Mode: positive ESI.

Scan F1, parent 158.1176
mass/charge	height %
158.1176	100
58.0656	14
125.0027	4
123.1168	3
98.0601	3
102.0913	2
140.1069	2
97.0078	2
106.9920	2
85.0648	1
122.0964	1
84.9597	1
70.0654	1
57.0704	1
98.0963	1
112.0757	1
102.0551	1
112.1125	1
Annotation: Main product ions: 102.0913 C5H12NO+, 98.0601 C5H8NO+, 58.0656 C3H8N+. Composition C8H16NO2+; not identified further. tR 18 s.

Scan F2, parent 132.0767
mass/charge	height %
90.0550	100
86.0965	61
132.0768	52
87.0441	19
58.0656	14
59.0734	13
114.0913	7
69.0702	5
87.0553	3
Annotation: Peaks explained: 90.0550 C3H8NO2+, 58.0656 C3H8N+. Creatine, CN(CC(=O)O)C(=N)N; C4H9N3O2, [M+H]+. No standard was run. tR 19 s.
Structure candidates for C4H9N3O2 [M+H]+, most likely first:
- Creatine, CN(CC(=O)O)C(=N)N (92%)
- none of these (8%)

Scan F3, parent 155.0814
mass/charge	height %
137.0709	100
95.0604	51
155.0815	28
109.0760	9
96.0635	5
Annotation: Fragments: 137.0709 C7H9N2O+, 109.0760 C6H9N2+, 95.0604 C5H7N2+. Ion C7H11N2O2+, likely [M+H]+ of C7H10N2O2; structure open. tR 21 s.

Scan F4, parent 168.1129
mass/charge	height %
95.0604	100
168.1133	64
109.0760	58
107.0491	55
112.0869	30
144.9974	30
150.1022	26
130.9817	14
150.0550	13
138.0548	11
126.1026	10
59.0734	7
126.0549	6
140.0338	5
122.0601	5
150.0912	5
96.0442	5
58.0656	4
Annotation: Main product ions: 109.0760 C6H9N2+, 95.0604 C5H7N2+. Ion C8H14N3O+, likely [M+H]+ of C8H13N3O; structure open. tR 24 s.
Structure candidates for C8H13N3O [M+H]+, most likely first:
- N-[2-(1H-imidazol-5-yl)ethyl]propanamide, CCC(=O)NCCc1cnc[nH]1 (in silico) (11%)
- none of these (89%)

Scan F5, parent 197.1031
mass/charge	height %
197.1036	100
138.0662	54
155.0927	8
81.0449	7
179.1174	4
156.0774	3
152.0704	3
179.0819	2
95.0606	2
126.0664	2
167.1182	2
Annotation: Fragment formulas: 155.0927 C6H11N4O+, 138.0662 C6H8N3O+, 81.0449 C4H5N2+. Ion C8H13N4O2+, likely [M+H]+ of C8H12N4O2; structure open. tR 25 s.
Structure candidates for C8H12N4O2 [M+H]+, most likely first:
- N-[(4-amino-2-methoxypyrimidin-5-yl)methyl]acetamide, COc1ncc(CNC(C)=O)c(N)n1 (20%)
- none of these (80%)

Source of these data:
Source given for the study: environmental samples
Instrument: Q Exactive
Sample: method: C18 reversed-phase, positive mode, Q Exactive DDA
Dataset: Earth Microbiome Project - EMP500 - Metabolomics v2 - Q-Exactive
